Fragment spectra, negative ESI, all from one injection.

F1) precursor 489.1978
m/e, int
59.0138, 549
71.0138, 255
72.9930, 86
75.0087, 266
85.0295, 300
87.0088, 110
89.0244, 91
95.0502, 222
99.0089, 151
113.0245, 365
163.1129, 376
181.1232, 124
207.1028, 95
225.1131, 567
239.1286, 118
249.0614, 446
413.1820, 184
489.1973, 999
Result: Composition C22H33O12-; not identified further. Confidence 0.95. Collision energy 27.5.
Peak assignments: 489.1973 C22H33O12- precursor; 413.1820 C20H29O9- (C2H4O3 lost); 249.0614 C9H13O8-; 239.1286 C13H19O4-; 225.1131 C12H17O4-; 207.1028 C12H15O3-; 181.1232 C11H17O2-; 163.1129 C11H15O-; 113.0245 C5H5O3-; 99.0089 C4H3O3-; 95.0502 C6H7O-; 89.0244 C3H5O3-; 87.0088 C3H3O3-; 85.0295 C4H5O2-; 75.0087 C2H3O3-; 72.9930 C2HO3-; 71.0138 C3H3O2-; 59.0138 C2H3O2-

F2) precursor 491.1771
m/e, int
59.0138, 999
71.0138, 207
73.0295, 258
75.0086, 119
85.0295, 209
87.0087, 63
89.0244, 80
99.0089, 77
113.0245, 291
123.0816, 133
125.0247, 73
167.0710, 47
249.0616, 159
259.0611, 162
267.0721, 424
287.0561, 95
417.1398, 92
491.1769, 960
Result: Composition C21H31O13-; not identified further. Confidence 1.00. Collision energy 27.5.
Peak assignments: 491.1769 C21H31O13- precursor; 417.1398 C18H25O11- (C3H6O2 lost); 267.0721 C9H15O9-; 259.0611 C14H11O5-; 249.0616 C9H13O8-; 167.0710 C9H11O3-; 125.0247 C6H5O3-; 123.0816 C8H11O-; 113.0245 C5H5O3-; 99.0089 C4H3O3-; 89.0244 C3H5O3-; 87.0087 C3H3O3-; 85.0295 C4H5O2-; 75.0086 C2H3O3-; 73.0295 C3H5O2-; 71.0138 C3H3O2-; 59.0138 C2H3O2-

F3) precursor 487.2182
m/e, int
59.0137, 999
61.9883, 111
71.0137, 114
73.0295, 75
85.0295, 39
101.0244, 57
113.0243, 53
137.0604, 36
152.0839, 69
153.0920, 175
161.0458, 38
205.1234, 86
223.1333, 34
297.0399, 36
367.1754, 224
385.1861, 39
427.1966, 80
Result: Composition C23H35O11-; not identified further. Confidence 0.98. Collision energy 27.5.
Peak assignments: 205.1234 C13H17O2-; 153.0920 C9H13O2-; 113.0243 C5H5O3-; 101.0244 C4H5O3-; 73.0295 C3H5O2-; 71.0137 C3H3O2-; 59.0137 C2H3O2-

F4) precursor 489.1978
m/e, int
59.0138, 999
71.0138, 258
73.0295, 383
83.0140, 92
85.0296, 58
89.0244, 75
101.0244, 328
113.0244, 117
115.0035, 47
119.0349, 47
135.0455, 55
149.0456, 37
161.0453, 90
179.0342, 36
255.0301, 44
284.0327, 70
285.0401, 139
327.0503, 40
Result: C22H33O12-; most likely C22H34O12 as [M-H]-. No structure assigned. Confidence 0.92. Collision energy 27.5.
Peak assignments: 161.0453 C6H9O5-; 135.0455 C8H7O2-; 119.0349 C4H7O4-; 115.0035 C4H3O4-; 113.0244 C5H5O3-; 101.0244 C4H5O3-; 89.0244 C3H5O3-; 85.0296 C4H5O2-; 83.0140 C4H3O2-; 73.0295 C3H5O2-; 71.0138 C3H3O2-; 59.0138 C2H3O2-

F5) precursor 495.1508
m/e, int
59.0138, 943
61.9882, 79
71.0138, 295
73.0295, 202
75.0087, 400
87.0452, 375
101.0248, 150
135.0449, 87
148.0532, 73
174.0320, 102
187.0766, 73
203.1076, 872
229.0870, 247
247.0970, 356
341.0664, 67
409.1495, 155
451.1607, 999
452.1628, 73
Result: C23H27O12-; most likely C23H28O12 as [M-H]-. No structure assigned. Confidence 0.99. Collision energy 27.5.
Peak assignments: 451.1607 C22H27O10- (CO2 lost); 229.0870 C14H13O3-; 203.1076 C13H15O2-; 187.0766 C12H11O2-; 174.0320 C10H6O3-•; 135.0449 C8H7O2-; 101.0248 C4H5O3-; 87.0452 C4H7O2-; 75.0087 C2H3O3-; 73.0295 C3H5O2-; 71.0138 C3H3O2-; 59.0138 C2H3O2-

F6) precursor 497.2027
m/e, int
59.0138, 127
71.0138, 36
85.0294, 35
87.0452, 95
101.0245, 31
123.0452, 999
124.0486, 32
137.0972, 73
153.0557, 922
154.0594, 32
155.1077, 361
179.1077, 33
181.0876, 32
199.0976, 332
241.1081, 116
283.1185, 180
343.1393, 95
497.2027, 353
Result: C24H33O11-; most likely C24H34O11 as [M-H]-. No structure assigned. Confidence 0.99. Collision energy 27.5.
Peak assignments: 497.2027 C24H33O11- precursor; 283.1185 C14H19O6-; 241.1081 C12H17O5-; 199.0976 C10H15O4-; 155.1077 C9H15O2-; 153.0557 C8H9O3-; 137.0972 C9H13O-; 123.0452 C7H7O2-; 87.0452 C4H7O2-; 59.0138 C2H3O2-

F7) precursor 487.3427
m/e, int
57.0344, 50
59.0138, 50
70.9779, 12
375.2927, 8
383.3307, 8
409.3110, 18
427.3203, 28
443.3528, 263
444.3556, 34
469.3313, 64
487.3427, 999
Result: Composition C30H47O5-; not identified further. Confidence 1.00. Collision energy 27.5.
Peak assignments: 487.3427 C30H47O5- precursor; 443.3528 C29H47O3- (CO2 lost); 409.3110 C28H41O2- (C2H6O3 lost); 59.0138 C2H3O2-; 57.0344 C3H5O-

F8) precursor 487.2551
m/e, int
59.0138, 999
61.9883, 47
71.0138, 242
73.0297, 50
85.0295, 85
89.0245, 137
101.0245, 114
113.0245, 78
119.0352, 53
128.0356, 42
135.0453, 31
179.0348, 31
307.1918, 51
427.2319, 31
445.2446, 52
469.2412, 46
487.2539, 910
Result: Best ion formula, uncertain: C24H39O10-. Confidence 0.79. Collision energy 27.5.
Peak assignments: 487.2539 C24H39O10- precursor; 445.2446 C22H37O9- (C2H2O lost); 307.1918 C18H27O4-; 119.0352 C4H7O4-; 113.0245 C5H5O3-; 101.0245 C4H5O3-; 89.0245 C3H5O3-; 85.0295 C4H5O2-; 73.0297 C3H5O2-; 71.0138 C3H3O2-; 59.0138 C2H3O2-

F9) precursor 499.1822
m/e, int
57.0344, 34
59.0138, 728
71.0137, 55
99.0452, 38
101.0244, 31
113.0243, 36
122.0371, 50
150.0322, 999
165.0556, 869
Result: C23H31O12-; most likely C23H32O12 as [M-H]-. No structure assigned. Confidence 0.94. Collision energy 27.5.
Peak assignments: 165.0556 C9H9O3-; 150.0322 C8H6O3-•; 71.0137 C3H3O2-; 59.0138 C2H3O2-

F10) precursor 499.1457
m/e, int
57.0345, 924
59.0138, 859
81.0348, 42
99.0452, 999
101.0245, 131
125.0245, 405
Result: C22H27O13-; most likely C22H28O13 as [M-H]-. No structure assigned. Confidence 0.97. Collision energy 27.5.
Peak assignments: 125.0245 C6H5O3-; 101.0245 C4H5O3-; 99.0452 C5H7O2-; 81.0348 C5H5O-; 59.0138 C2H3O2-; 57.0345 C3H5O-

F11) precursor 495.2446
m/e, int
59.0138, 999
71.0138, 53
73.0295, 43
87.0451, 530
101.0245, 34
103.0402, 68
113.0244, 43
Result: Composition C22H39O12-; not identified further. Confidence 0.99. Collision energy 27.5.
Peak assignments: 113.0244 C5H5O3-; 103.0402 C4H7O3-; 87.0451 C4H7O2-; 73.0295 C3H5O2-; 71.0138 C3H3O2-; 59.0138 C2H3O2-

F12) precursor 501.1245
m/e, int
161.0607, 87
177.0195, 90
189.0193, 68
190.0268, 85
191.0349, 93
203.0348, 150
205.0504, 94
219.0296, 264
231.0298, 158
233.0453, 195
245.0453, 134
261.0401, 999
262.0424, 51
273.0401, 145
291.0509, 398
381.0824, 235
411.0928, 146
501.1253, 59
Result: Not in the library, but it fragments like 5,7-dihydroxy-2-phenyl-6,8-bis[3,4,5-trihydroxy-6-(hydroxymethyl)oxan-2-yl]chromen-4-one (O=c1cc(-c2ccccc2)oc2c(C3OC(CO)C(O)C(O)C3O)c(O)c(C3OC(CO)C(O)C(O)C3O)c(O)c12) offset by -76.0313 = -C6H4. (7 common, 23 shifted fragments) So [M-H]- of C21H26O14. The scaffold is a hypothesis. Collision energy 27.5.
Peak assignments: 501.1253 C21H25O14- precursor; 381.0824 C17H17O10-; 291.0509 C14H11O7-; 273.0401 C14H9O6-; 261.0401 C13H9O6-; 245.0453 C13H9O5-; 233.0453 C12H9O5-; 231.0298 C12H7O5-; 219.0296 C11H7O5-; 205.0504 C11H9O4-; 203.0348 C11H7O4-; 191.0349 C10H7O4-; 161.0607 C10H9O2-

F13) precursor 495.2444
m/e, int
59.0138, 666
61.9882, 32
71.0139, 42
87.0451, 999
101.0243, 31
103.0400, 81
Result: Composition C22H39O12-; not identified further. Confidence 1.00. Collision energy 27.5.
Peak assignments: 103.0400 C4H7O3-; 87.0451 C4H7O2-; 71.0139 C3H3O2-; 59.0138 C2H3O2-

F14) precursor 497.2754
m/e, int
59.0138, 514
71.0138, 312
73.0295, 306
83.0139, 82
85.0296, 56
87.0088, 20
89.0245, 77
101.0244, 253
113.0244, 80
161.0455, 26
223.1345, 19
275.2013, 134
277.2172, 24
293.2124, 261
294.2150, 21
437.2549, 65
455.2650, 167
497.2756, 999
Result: Composition C26H41O9-; not identified further. Confidence 0.98. Collision energy 27.5.
Peak assignments: 497.2756 C26H41O9- precursor; 455.2650 C24H39O8- (C2H2O lost); 437.2549 C24H37O7- (C2H4O2 lost); 293.2124 C18H29O3-; 277.2172 C18H29O2-; 275.2013 C18H27O2-; 161.0455 C6H9O5-; 113.0244 C5H5O3-; 101.0244 C4H5O3-; 89.0245 C3H5O3-; 85.0296 C4H5O2-; 83.0139 C4H3O2-; 73.0295 C3H5O2-; 71.0138 C3H3O2-; 59.0138 C2H3O2-

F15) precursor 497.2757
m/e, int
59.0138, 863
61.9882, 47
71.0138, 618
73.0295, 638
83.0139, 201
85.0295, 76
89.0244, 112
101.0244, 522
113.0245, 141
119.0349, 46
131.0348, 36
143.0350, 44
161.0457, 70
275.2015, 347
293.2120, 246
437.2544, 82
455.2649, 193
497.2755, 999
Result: C26H41O9-; most likely C26H42O9 as [M-H]-. No structure assigned. Confidence 0.98. Collision energy 27.5.
Peak assignments: 497.2755 C26H41O9- precursor; 455.2649 C24H39O8- (C2H2O lost); 437.2544 C24H37O7- (C2H4O2 lost); 293.2120 C18H29O3-; 275.2015 C18H27O2-; 161.0457 C6H9O5-; 143.0350 C6H7O4-; 131.0348 C5H7O4-; 119.0349 C4H7O4-; 113.0245 C5H5O3-; 101.0244 C4H5O3-; 89.0244 C3H5O3-; 85.0295 C4H5O2-; 83.0139 C4H3O2-; 73.0295 C3H5O2-; 71.0138 C3H3O2-; 59.0138 C2H3O2-

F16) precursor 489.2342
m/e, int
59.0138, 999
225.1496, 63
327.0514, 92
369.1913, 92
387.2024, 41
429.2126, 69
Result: Composition C23H37O11-; not identified further. Confidence 0.94. Collision energy 27.5.
Peak assignments: 429.2126 C21H33O9- (C2H4O2 lost); 387.2024 C19H31O8-; 225.1496 C13H21O3-; 59.0138 C2H3O2-

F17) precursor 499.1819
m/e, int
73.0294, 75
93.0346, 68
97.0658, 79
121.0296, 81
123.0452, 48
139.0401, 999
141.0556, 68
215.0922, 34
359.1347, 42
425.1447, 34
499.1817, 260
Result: C23H31O12-; most likely C23H32O12 as [M-H]-. No structure assigned. Confidence 0.97. Collision energy 27.5.
Peak assignments: 499.1817 C23H31O12- precursor; 359.1347 C16H23O9-; 141.0556 C7H9O3-; 139.0401 C7H7O3-; 123.0452 C7H7O2-; 121.0296 C7H5O2-; 97.0658 C6H9O-; 93.0346 C6H5O-; 73.0294 C3H5O2-

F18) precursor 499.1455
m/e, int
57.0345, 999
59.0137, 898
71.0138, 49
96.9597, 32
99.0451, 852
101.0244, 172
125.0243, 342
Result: C22H27O13-; most likely C22H28O13 as [M-H]-. No structure assigned. Confidence 0.97. Collision energy 27.5.
Peak assignments: 125.0243 C6H5O3-; 101.0244 C4H5O3-; 99.0451 C5H7O2-; 71.0138 C3H3O2-; 59.0137 C2H3O2-; 57.0345 C3H5O-

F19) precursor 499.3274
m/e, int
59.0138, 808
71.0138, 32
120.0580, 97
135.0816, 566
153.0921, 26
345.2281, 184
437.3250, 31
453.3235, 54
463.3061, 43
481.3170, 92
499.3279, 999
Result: Composition C27H47O8-; not identified further. Confidence 0.97. Collision energy 27.5.
Peak assignments: 499.3279 C27H47O8- precursor; 481.3170 C27H45O7- (H2O lost); 463.3061 C27H43O6- (2 H2O lost); 453.3235 C26H45O6- (CH2O2 lost); 345.2281 C18H33O6-; 135.0816 C9H11O-; 120.0580 C8H8O-•; 59.0138 C2H3O2-

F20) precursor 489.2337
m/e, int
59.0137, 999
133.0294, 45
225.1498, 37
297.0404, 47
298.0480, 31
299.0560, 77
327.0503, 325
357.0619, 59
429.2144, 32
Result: Composition C23H37O11-; not identified further. Confidence 0.94. Collision energy 27.5.
Peak assignments: 133.0294 C8H5O2-; 59.0137 C2H3O2-

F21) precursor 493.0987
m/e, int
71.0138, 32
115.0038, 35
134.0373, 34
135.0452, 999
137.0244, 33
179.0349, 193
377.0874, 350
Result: C22H21O13-; most likely C22H22O13 as [M-H]-. No structure assigned. Confidence 0.96. Collision energy 27.5.
Peak assignments: 377.0874 C18H17O9-; 179.0349 C9H7O4-; 135.0452 C8H7O2-

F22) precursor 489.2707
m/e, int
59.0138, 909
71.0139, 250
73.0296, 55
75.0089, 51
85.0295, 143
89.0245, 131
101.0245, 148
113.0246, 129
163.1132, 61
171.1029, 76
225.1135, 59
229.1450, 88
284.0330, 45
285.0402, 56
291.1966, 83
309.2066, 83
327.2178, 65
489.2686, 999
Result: Composition C24H41O10-; not identified further. Confidence 0.96. Collision energy 27.5.
Peak assignments: 489.2686 C24H41O10- precursor; 327.2178 C18H31O5-; 291.1966 C18H27O3-; 229.1450 C12H21O4-; 225.1135 C12H17O4-; 171.1029 C9H15O3-; 163.1132 C11H15O-; 113.0246 C5H5O3-; 101.0245 C4H5O3-; 89.0245 C3H5O3-; 85.0295 C4H5O2-; 75.0089 C2H3O3-; 73.0296 C3H5O2-; 71.0139 C3H3O2-; 59.0138 C2H3O2-

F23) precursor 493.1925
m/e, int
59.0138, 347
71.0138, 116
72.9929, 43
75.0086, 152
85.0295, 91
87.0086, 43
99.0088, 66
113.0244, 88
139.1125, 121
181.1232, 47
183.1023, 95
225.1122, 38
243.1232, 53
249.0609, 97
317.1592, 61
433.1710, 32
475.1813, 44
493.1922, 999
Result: C21H33O13-; most likely C21H34O13 as [M-H]-. No structure assigned. Confidence 0.98. Collision energy 27.5.
Peak assignments: 493.1922 C21H33O13- precursor; 433.1710 C19H29O11- (C2H4O2 lost); 183.1023 C10H15O3-; 181.1232 C11H17O2-; 139.1125 C9H15O-; 113.0244 C5H5O3-; 99.0088 C4H3O3-; 87.0086 C3H3O3-; 85.0295 C4H5O2-; 75.0086 C2H3O3-; 72.9929 C2HO3-; 71.0138 C3H3O2-; 59.0138 C2H3O2-

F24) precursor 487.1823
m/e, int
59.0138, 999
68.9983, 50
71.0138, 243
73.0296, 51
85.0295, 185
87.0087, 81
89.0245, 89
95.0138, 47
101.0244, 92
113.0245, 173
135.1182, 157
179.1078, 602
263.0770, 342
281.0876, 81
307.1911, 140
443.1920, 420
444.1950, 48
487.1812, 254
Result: Composition C22H31O12-; not identified further. Confidence 1.00. Collision energy 27.5.
Peak assignments: 487.1812 C22H31O12- precursor; 443.1920 C21H31O10- (CO2 lost); 307.1911 C18H27O4-; 281.0876 C10H17O9-; 263.0770 C10H15O8-; 179.1078 C11H15O2-; 135.1182 C10H15-; 113.0245 C5H5O3-; 101.0244 C4H5O3-; 95.0138 C5H3O2-; 89.0245 C3H5O3-; 87.0087 C3H3O3-; 85.0295 C4H5O2-; 73.0296 C3H5O2-; 71.0138 C3H3O2-; 68.9983 C3HO2-; 59.0138 C2H3O2-

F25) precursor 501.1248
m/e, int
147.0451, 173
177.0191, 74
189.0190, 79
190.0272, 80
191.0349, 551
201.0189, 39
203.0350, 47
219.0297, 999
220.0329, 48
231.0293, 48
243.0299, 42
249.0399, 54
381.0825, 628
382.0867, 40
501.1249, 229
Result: C21H25O14-; most likely C21H26O14 as [M-H]-. No structure assigned. Confidence 0.99. Collision energy 27.5.
Peak assignments: 501.1249 C21H25O14- precursor; 381.0825 C17H17O10-; 243.0299 C13H7O5-; 219.0297 C11H7O5-; 203.0350 C11H7O4-; 191.0349 C10H7O4-; 177.0191 C9H5O4-; 147.0451 C9H7O2-

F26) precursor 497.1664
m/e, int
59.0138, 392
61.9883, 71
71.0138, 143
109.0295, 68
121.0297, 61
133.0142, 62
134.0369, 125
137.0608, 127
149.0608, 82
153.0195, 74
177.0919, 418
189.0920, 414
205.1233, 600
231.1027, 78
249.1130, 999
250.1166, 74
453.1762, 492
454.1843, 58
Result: Best ion formula, uncertain: C23H29O12-. Confidence 0.88. Collision energy 27.5.
Peak assignments: 453.1762 C22H29O10- (CO2 lost); 249.1130 C14H17O4-; 231.1027 C14H15O3-; 205.1233 C13H17O2-; 189.0920 C12H13O2-; 177.0919 C11H13O2-; 153.0195 C7H5O4-; 149.0608 C9H9O2-; 137.0608 C8H9O2-; 134.0369 C8H6O2-•; 133.0142 C4H5O5-; 121.0297 C7H5O2-; 109.0295 C6H5O2-; 71.0138 C3H3O2-; 59.0138 C2H3O2-

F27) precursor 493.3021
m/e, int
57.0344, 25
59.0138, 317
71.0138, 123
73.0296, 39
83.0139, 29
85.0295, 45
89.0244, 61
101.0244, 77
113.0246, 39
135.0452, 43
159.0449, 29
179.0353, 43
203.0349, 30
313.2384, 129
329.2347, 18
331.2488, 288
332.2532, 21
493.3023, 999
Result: Composition C24H45O10-; not identified further. Confidence 1.00. Collision energy 27.5.
Peak assignments: 493.3023 C24H45O10- precursor; 331.2488 C18H35O5-; 329.2347 C18H33O5-; 313.2384 C18H33O4-; 203.0349 C11H7O4-; 179.0353 C9H7O4-; 159.0449 C10H7O2-; 135.0452 C8H7O2-; 113.0246 C5H5O3-; 101.0244 C4H5O3-; 89.0244 C3H5O3-; 85.0295 C4H5O2-; 83.0139 C4H3O2-; 73.0296 C3H5O2-; 71.0138 C3H3O2-; 59.0138 C2H3O2-; 57.0344 C3H5O-

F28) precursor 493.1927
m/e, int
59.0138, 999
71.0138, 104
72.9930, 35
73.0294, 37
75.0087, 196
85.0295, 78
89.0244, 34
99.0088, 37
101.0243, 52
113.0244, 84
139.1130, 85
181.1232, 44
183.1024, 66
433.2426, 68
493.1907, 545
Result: C21H33O13-; most likely C21H34O13 as [M-H]-. No structure assigned. Confidence 0.97. Collision energy 27.5.
Peak assignments: 493.1907 C21H33O13- precursor; 183.1024 C10H15O3-; 181.1232 C11H17O2-; 139.1130 C9H15O-; 113.0244 C5H5O3-; 101.0243 C4H5O3-; 85.0295 C4H5O2-; 75.0087 C2H3O3-; 71.0138 C3H3O2-; 59.0138 C2H3O2-

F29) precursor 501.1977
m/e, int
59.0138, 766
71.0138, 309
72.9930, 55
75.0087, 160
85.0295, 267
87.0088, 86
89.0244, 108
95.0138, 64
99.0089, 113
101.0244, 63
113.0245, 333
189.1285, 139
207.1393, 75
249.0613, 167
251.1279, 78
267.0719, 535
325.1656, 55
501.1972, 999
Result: C23H33O12-; most likely C23H34O12 as [M-H]-. No structure assigned. Confidence 0.99. Collision energy 27.5.
Peak assignments: 501.1972 C23H33O12- precursor; 325.1656 C17H25O6-; 267.0719 C9H15O9-; 249.0613 C9H13O8-; 207.1393 C13H19O2-; 189.1285 C13H17O-; 113.0245 C5H5O3-; 101.0244 C4H5O3-; 99.0089 C4H3O3-; 95.0138 C5H3O2-; 89.0244 C3H5O3-; 87.0088 C3H3O3-; 85.0295 C4H5O2-; 75.0087 C2H3O3-; 72.9930 C2HO3-; 71.0138 C3H3O2-; 59.0138 C2H3O2-

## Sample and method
Source given for the study: Ficus carica
Instrument: Q Exactive
Project: Reference metabolome of Ficus carica, several tissues, redundant spectra removed
